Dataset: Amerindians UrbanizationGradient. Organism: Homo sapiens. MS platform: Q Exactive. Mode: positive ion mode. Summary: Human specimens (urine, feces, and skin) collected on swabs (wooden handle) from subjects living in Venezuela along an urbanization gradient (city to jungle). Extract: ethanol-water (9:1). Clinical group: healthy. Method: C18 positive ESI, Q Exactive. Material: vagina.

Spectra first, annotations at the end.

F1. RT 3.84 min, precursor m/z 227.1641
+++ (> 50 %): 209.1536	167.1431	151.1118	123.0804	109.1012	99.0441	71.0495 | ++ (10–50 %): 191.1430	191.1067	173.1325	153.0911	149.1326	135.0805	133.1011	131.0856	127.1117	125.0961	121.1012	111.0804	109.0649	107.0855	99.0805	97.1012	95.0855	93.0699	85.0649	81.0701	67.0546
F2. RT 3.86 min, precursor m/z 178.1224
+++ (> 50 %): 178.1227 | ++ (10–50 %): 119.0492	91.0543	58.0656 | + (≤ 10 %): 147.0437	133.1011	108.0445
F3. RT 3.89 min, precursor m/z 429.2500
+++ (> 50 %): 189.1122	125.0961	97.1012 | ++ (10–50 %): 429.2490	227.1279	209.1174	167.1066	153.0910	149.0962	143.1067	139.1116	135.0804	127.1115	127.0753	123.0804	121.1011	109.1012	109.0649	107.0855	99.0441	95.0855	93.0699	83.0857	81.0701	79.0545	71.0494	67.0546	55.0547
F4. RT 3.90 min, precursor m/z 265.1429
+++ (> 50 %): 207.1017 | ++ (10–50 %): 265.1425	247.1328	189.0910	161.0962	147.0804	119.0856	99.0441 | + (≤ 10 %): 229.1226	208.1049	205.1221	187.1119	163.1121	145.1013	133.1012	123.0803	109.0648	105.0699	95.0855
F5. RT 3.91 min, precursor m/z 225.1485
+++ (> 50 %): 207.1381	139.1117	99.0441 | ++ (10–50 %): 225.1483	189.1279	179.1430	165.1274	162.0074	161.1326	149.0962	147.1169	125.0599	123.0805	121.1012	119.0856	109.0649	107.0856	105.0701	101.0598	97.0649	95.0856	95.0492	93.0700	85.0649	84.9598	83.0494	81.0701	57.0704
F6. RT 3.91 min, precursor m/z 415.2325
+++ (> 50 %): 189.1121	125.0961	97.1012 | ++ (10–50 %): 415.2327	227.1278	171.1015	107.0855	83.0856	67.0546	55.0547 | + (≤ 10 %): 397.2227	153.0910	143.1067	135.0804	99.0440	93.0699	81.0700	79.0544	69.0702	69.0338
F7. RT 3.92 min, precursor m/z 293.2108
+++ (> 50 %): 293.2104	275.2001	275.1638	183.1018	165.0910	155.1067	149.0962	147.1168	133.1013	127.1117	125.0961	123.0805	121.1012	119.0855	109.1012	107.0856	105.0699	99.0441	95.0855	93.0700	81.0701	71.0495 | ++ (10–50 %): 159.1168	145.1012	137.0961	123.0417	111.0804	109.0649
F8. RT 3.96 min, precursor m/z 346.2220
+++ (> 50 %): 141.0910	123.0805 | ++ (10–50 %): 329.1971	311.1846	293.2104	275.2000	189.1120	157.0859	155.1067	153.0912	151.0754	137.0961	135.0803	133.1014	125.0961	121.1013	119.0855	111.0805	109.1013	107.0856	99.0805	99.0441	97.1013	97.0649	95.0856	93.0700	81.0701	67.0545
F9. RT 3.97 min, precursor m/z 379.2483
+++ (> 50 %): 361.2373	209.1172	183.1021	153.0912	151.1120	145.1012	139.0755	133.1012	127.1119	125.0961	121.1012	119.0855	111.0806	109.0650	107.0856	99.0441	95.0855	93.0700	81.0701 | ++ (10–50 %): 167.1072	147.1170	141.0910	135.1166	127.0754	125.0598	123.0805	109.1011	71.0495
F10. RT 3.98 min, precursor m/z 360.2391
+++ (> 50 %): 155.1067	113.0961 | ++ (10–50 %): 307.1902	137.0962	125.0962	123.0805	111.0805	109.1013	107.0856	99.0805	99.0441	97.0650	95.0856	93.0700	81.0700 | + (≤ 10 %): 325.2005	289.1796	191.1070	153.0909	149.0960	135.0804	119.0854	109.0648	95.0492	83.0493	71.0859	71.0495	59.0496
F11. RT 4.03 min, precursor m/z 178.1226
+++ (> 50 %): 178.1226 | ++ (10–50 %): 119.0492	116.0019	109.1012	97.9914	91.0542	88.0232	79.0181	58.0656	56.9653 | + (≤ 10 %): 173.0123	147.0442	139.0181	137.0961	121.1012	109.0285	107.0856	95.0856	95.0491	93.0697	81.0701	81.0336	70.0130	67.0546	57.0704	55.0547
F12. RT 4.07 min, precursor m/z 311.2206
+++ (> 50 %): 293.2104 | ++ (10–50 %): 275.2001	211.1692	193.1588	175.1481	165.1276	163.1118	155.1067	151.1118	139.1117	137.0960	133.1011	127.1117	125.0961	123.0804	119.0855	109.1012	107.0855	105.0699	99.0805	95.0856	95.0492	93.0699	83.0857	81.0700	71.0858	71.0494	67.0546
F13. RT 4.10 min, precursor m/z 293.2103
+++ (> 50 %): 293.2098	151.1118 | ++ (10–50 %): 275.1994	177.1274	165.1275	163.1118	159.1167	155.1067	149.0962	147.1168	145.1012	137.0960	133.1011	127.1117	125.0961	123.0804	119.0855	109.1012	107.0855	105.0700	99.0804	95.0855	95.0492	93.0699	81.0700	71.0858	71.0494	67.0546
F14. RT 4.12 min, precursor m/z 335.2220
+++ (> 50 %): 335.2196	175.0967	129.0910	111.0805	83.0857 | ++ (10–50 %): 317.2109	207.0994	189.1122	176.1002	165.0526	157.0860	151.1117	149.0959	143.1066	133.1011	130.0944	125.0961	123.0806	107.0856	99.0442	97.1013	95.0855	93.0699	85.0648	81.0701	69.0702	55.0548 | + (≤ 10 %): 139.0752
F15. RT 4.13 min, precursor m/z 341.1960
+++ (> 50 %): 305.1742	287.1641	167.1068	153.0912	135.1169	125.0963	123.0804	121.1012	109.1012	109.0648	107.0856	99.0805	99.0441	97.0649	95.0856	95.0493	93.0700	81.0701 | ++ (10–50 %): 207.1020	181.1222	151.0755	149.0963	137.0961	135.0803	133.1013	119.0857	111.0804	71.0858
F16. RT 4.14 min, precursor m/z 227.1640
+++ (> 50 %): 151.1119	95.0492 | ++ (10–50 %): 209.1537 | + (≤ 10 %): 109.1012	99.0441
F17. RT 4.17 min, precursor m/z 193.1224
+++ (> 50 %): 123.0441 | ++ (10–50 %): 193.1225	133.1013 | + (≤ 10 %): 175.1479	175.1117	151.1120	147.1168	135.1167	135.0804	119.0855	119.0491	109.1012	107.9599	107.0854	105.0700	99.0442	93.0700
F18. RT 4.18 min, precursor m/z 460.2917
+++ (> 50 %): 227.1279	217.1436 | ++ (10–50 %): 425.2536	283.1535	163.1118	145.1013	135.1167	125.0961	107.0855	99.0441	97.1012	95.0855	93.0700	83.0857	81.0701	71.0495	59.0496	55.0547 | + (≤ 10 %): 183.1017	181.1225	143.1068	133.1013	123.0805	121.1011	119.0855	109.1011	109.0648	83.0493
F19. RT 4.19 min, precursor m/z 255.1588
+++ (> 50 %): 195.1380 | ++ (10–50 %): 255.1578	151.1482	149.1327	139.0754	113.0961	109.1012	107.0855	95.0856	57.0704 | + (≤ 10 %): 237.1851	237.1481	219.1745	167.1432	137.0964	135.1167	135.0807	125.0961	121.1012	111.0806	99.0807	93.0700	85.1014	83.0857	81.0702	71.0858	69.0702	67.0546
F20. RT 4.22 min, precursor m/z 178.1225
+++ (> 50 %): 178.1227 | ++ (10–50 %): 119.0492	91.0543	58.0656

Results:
F1 (227.1641): C13H23O3+; most likely C13H22O3 as [M+H]+. No structure assigned.
Chance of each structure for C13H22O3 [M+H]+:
6,6-dimethyl-2,5,10-undecanetrione, CC(=O)CCCC(C)(C)C(=O)CCC(C)=O 0.18
other 0.82
Fragment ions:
67.0546 C5H7+
71.0495 C4H7O+
81.0701 C6H9+
85.0649 C5H9O+
93.0699 C7H9+
95.0855 C7H11+
97.1012 C7H13+
99.0441 C5H7O2+
99.0805 C6H11O+
107.0855 C8H11+
109.0649 C7H9O+
109.1012 C8H13+
111.0804 C7H11O+
127.1117 C8H15O+
131.0856 C10H11+ loss of C3H12O3
149.1326 C11H17+ loss of C2H6O3
151.1118 C10H15O+ loss of C3H8O2
153.0911 C9H13O2+ loss of C4H10O
167.1431 C11H19O+ loss of C2H4O2
173.1325 C13H17+ loss of 3 H2O
191.1430 C13H19O+ loss of 2 H2O
209.1536 C13H21O2+ loss of H2O
F2 (178.1224): Composition C11H16NO+; not identified further.
Chance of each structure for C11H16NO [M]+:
(2-formylphenyl)methyl-trimethylazanium, C[N+](C)(C)Cc1ccccc1C=O 0.16
trimethyl(phenacyl)azanium, C[N+](C)(C)CC(=O)c1ccccc1 0.09
(3-formylphenyl)methyl-trimethylazanium, C[N+](C)(C)Cc1cccc(C=O)c1 0.06
other 0.69
Fragment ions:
58.0656 C3H8N+
91.0543 C7H7+ loss of C4H9NO
108.0445 C6H6NO+ loss of C5H10
119.0492 C8H7O+ loss of C3H9N
178.1227 C11H16NO+ precursor
F3 (429.2500): Composition C22H37O8+; not identified further.
Fragment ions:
55.0547 C4H7+
67.0546 C5H7+
71.0494 C4H7O+
79.0545 C6H7+
81.0701 C6H9+
83.0857 C6H11+
93.0699 C7H9+
95.0855 C7H11+
97.1012 C7H13+
99.0441 C5H7O2+
107.0855 C8H11+
109.0649 C7H9O+
109.1012 C8H13+
127.0753 C7H11O2+
127.1115 C8H15O+
139.1116 C9H15O+
143.1067 C8H15O2+
149.0962 C10H13O+
153.0910 C9H13O2+
167.1066 C10H15O2+
189.1122 C9H17O4+
209.1174 C12H17O3+
227.1279 C12H19O4+
429.2490 C22H37O8+ precursor
F4 (265.1429): Composition C15H21O4+; not identified further.
Fragment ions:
95.0855 C7H11+
99.0441 C5H7O2+
105.0699 C8H9+
109.0648 C7H9O+
119.0856 C9H11+
145.1013 C11H13+
147.0804 C10H11O+
161.0962 C11H13O+
163.1121 C11H15O+
187.1119 C13H15O+ loss of C2H6O3
189.0910 C12H13O2+ loss of C3H8O2
205.1221 C13H17O2+ loss of C2H4O2
207.1017 C12H15O3+ loss of C3H6O
229.1226 C15H17O2+ loss of 2 H2O
247.1328 C15H19O3+ loss of H2O
265.1425 C15H21O4+ precursor
F5 (225.1485): C13H21O3+; most likely C13H20O3 as [M+H]+. No structure assigned.
Fragment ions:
57.0704 C4H9+
81.0701 C6H9+
83.0494 C5H7O+
85.0649 C5H9O+
93.0700 C7H9+
95.0492 C6H7O+
95.0856 C7H11+
97.0649 C6H9O+
99.0441 C5H7O2+
101.0598 C5H9O2+
105.0701 C8H9+
107.0856 C8H11+
109.0649 C7H9O+
119.0856 C9H11+
125.0599 C7H9O2+
139.1117 C9H15O+ loss of C4H6O2
147.1169 C11H15+ loss of C2H6O3
149.0962 C10H13O+ loss of C3H8O2
161.1326 C12H17+ loss of CH2O2 + H2O
165.1274 C11H17O+ loss of C2H4O2
179.1430 C12H19O+ loss of CH2O2
189.1279 C13H17O+ loss of 2 H2O
207.1381 C13H19O2+ loss of H2O
225.1483 C13H21O3+ precursor
F6 (415.2325): Composition C21H35O8+; not identified further.
Fragment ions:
55.0547 C4H7+
67.0546 C5H7+
69.0338 C4H5O+
69.0702 C5H9+
79.0544 C6H7+
81.0700 C6H9+
83.0856 C6H11+
93.0699 C7H9+
97.1012 C7H13+
99.0440 C5H7O2+
107.0855 C8H11+
143.1067 C8H15O2+
153.0910 C9H13O2+
171.1015 C9H15O3+
189.1121 C9H17O4+
227.1278 C12H19O4+
397.2227 C21H33O7+ loss of H2O
415.2327 C21H35O8+ precursor
F7 (293.2108): Composition C18H29O3+; not identified further.
Fragment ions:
71.0495 C4H7O+
81.0701 C6H9+
93.0700 C7H9+
95.0855 C7H11+
99.0441 C5H7O2+
105.0699 C8H9+
107.0856 C8H11+
109.0649 C7H9O+
109.1012 C8H13+
111.0804 C7H11O+
119.0855 C9H11+
127.1117 C8H15O+
137.0961 C9H13O+
145.1012 C11H13+
147.1168 C11H15+
149.0962 C10H13O+
155.1067 C9H15O2+
159.1168 C12H15+
165.0910 C10H13O2+
183.1018 C10H15O3+
275.2001 C18H27O2+ loss of H2O
293.2104 C18H29O3+ precursor
F8 (346.2220): C17H32NO6+; most likely C17H28O6 as [M+NH4]+. No structure assigned.
Fragment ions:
67.0545 C5H7+
81.0701 C6H9+
93.0700 C7H9+
95.0856 C7H11+
97.0649 C6H9O+
97.1013 C7H13+
99.0441 C5H7O2+
99.0805 C6H11O+
107.0856 C8H11+
109.1013 C8H13+
111.0805 C7H11O+
119.0855 C9H11+
137.0961 C9H13O+
141.0910 C8H13O2+
151.0754 C9H11O2+
153.0912 C9H13O2+
155.1067 C9H15O2+
157.0859 C8H13O3+
189.1120 C9H17O4+
311.1846 C17H27O5+ loss of H2O + NH3
329.1971 C17H29O6+ loss of NH3
F9 (379.2483): Best ion formula, uncertain: C22H35O5+.
Fragment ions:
71.0495 C4H7O+
81.0701 C6H9+
93.0700 C7H9+
95.0855 C7H11+
99.0441 C5H7O2+
107.0856 C8H11+
109.0650 C7H9O+
109.1011 C8H13+
111.0806 C7H11O+
119.0855 C9H11+
125.0598 C7H9O2+
127.0754 C7H11O2+
127.1119 C8H15O+
135.1166 C10H15+
139.0755 C8H11O2+
141.0910 C8H13O2+
145.1012 C11H13+
147.1170 C11H15+
151.1120 C10H15O+
153.0912 C9H13O2+
167.1072 C10H15O2+
183.1021 C10H15O3+
209.1172 C12H17O3+
361.2373 C22H33O4+ loss of H2O
F10 (360.2391): C18H34NO6+; most likely C18H30O6 as [M+NH4]+. No structure assigned.
Fragment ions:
59.0496 C3H7O+
71.0495 C4H7O+
71.0859 C5H11+
81.0700 C6H9+
83.0493 C5H7O+
93.0700 C7H9+
95.0492 C6H7O+
95.0856 C7H11+
97.0650 C6H9O+
99.0441 C5H7O2+
99.0805 C6H11O+
107.0856 C8H11+
109.0648 C7H9O+
109.1013 C8H13+
111.0805 C7H11O+
113.0961 C7H13O+
119.0854 C9H11+
137.0962 C9H13O+
149.0960 C10H13O+
153.0909 C9H13O2+
155.1067 C9H15O2+
191.1070 C12H15O2+
289.1796 C18H25O3+ loss of H9NO3
307.1902 C18H27O4+ loss of 2 H2O + NH3
325.2005 C18H29O5+ loss of H2O + NH3
F11 (178.1226): C11H16NO+; most likely C11H16NO as [M]+. No structure assigned.
Chance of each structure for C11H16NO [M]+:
trimethyl(phenacyl)azanium, C[N+](C)(C)CC(=O)c1ccccc1 0.44
other 0.56
Fragment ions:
55.0547 C4H7+
57.0704 C4H9+
58.0656 C3H8N+
67.0546 C5H7+
79.0181 C5H3O+ loss of C6H13N
81.0336 C5H5O+ loss of C6H11N
81.0701 C6H9+ loss of C5H7NO
91.0542 C7H7+ loss of C4H9NO
93.0697 C7H9+ loss of C4H7NO
95.0491 C6H7O+ loss of C5H9N
95.0856 C7H11+ loss of C4H5NO
107.0856 C8H11+ loss of C3H5NO
109.1012 C8H13+ loss of C3H3NO
119.0492 C8H7O+ loss of C3H9N
137.0961 C9H13O+ loss of C2H3N
178.1226 C11H16NO+ precursor
F12 (311.2206): Composition C18H31O4+; not identified further.
Fragment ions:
67.0546 C5H7+
71.0494 C4H7O+
71.0858 C5H11+
81.0700 C6H9+
83.0857 C6H11+
93.0699 C7H9+
95.0492 C6H7O+
95.0856 C7H11+
99.0805 C6H11O+
105.0699 C8H9+
107.0855 C8H11+
109.1012 C8H13+
119.0855 C9H11+
127.1117 C8H15O+
137.0960 C9H13O+
139.1117 C9H15O+
151.1118 C10H15O+
155.1067 C9H15O2+
163.1118 C11H15O+
165.1276 C11H17O+
175.1481 C13H19+
193.1588 C13H21O+
211.1692 C13H23O2+
275.2001 C18H27O2+ loss of 2 H2O
293.2104 C18H29O3+ loss of H2O
F13 (293.2103): Composition C18H29O3+; not identified further.
Fragment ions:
67.0546 C5H7+
71.0494 C4H7O+
71.0858 C5H11+
81.0700 C6H9+
93.0699 C7H9+
95.0492 C6H7O+
95.0855 C7H11+
99.0804 C6H11O+
105.0700 C8H9+
107.0855 C8H11+
109.1012 C8H13+
119.0855 C9H11+
127.1117 C8H15O+
137.0960 C9H13O+
145.1012 C11H13+
147.1168 C11H15+
149.0962 C10H13O+
151.1118 C10H15O+
155.1067 C9H15O2+
159.1167 C12H15+
163.1118 C11H15O+
165.1275 C11H17O+
177.1274 C12H17O+
275.1994 C18H27O2+ loss of H2O
293.2098 C18H29O3+ precursor
F14 (335.2220): Best ion formula, uncertain: C20H31O4+.
Fragment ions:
55.0548 C4H7+
69.0702 C5H9+
81.0701 C6H9+
83.0857 C6H11+
85.0648 C5H9O+
93.0699 C7H9+
95.0855 C7H11+
97.1013 C7H13+
99.0442 C5H7O2+
107.0856 C8H11+
111.0805 C7H11O+
129.0910 C7H13O2+
139.0752 C8H11O2+
143.1066 C8H15O2+
149.0959 C10H13O+
151.1117 C10H15O+
157.0860 C8H13O3+
175.0967 C8H15O4+
189.1122 C9H17O4+
317.2109 C20H29O3+ loss of H2O
335.2196 C20H31O4+ precursor
F15 (341.1960): Composition C18H29O6+; not identified further.
Fragment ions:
71.0858 C5H11+
81.0701 C6H9+
93.0700 C7H9+
95.0493 C6H7O+
95.0856 C7H11+
97.0649 C6H9O+
99.0441 C5H7O2+
99.0805 C6H11O+
107.0856 C8H11+
109.0648 C7H9O+
109.1012 C8H13+
111.0804 C7H11O+
119.0857 C9H11+
135.1169 C10H15+
137.0961 C9H13O+
149.0963 C10H13O+
151.0755 C9H11O2+
153.0912 C9H13O2+
167.1068 C10H15O2+
181.1222 C11H17O2+
207.1020 C12H15O3+
287.1641 C18H23O3+ loss of 3 H2O
305.1742 C18H25O4+ loss of 2 H2O
F16 (227.1640): Composition C13H23O3+; not identified further.
Fragment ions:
95.0492 C6H7O+
99.0441 C5H7O2+
109.1012 C8H13+
151.1119 C10H15O+ loss of C3H8O2
209.1537 C13H21O2+ loss of H2O
F17 (193.1224): Composition C12H17O2+; not identified further.
Chance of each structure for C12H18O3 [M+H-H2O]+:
Jasmonic acid, CCC=CCC1C(=O)CCC1CC(=O)O 0.17
other 0.83
Fragment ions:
93.0700 C7H9+
99.0442 C5H7O2+ loss of C7H10
105.0700 C8H9+ loss of C4H8O2
107.0854 C8H11+ loss of C4H6O2
109.1012 C8H13+ loss of C4H4O2
119.0491 C8H7O+ loss of C4H10O
119.0855 C9H11+ loss of C3H6O2
123.0441 C7H7O2+ loss of C5H10
135.1167 C10H15+ loss of C2H2O2
147.1168 C11H15+ loss of CH2O2
151.1120 C10H15O+ loss of C2H2O
175.1117 C12H15O+ loss of H2O
193.1225 C12H17O2+ precursor
F18 (460.2917): C23H42NO8+; most likely C23H38O8 as [M+NH4]+. No structure assigned.
Fragment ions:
55.0547 C4H7+
59.0496 C3H7O+
71.0495 C4H7O+
81.0701 C6H9+
83.0493 C5H7O+
83.0857 C6H11+
93.0700 C7H9+
95.0855 C7H11+
97.1012 C7H13+
99.0441 C5H7O2+
107.0855 C8H11+
109.0648 C7H9O+
109.1011 C8H13+
119.0855 C9H11+
135.1167 C10H15+
143.1068 C8H15O2+
145.1013 C11H13+
163.1118 C11H15O+
181.1225 C11H17O2+
183.1017 C10H15O3+
217.1436 C11H21O4+
227.1279 C12H19O4+
283.1535 C15H23O5+
425.2536 C23H37O7+ loss of H2O + NH3
F19 (255.1588): Composition C14H23O4+; not identified further.
Fragment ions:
57.0704 C4H9+
67.0546 C5H7+
69.0702 C5H9+
71.0858 C5H11+
81.0702 C6H9+
83.0857 C6H11+
85.1014 C6H13+
93.0700 C7H9+
95.0856 C7H11+
99.0807 C6H11O+
107.0855 C8H11+
109.1012 C8H13+
111.0806 C7H11O+
113.0961 C7H13O+
135.1167 C10H15+
137.0964 C9H13O+
139.0754 C8H11O2+
149.1327 C11H17+
151.1482 C11H19+
167.1432 C11H19O+ loss of C3H4O3
195.1380 C12H19O2+ loss of C2H4O2
237.1481 C14H21O3+ loss of H2O
255.1578 C14H23O4+ precursor
F20 (178.1225): Composition C11H16NO+; not identified further.
Chance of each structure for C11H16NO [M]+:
(2-formylphenyl)methyl-trimethylazanium, C[N+](C)(C)Cc1ccccc1C=O 0.16
trimethyl(phenacyl)azanium, C[N+](C)(C)CC(=O)c1ccccc1 0.09
(3-formylphenyl)methyl-trimethylazanium, C[N+](C)(C)Cc1cccc(C=O)c1 0.06
other 0.69
Fragment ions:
58.0656 C3H8N+
91.0543 C7H7+ loss of C4H9NO
119.0492 C8H7O+ loss of C3H9N
178.1227 C11H16NO+ precursor
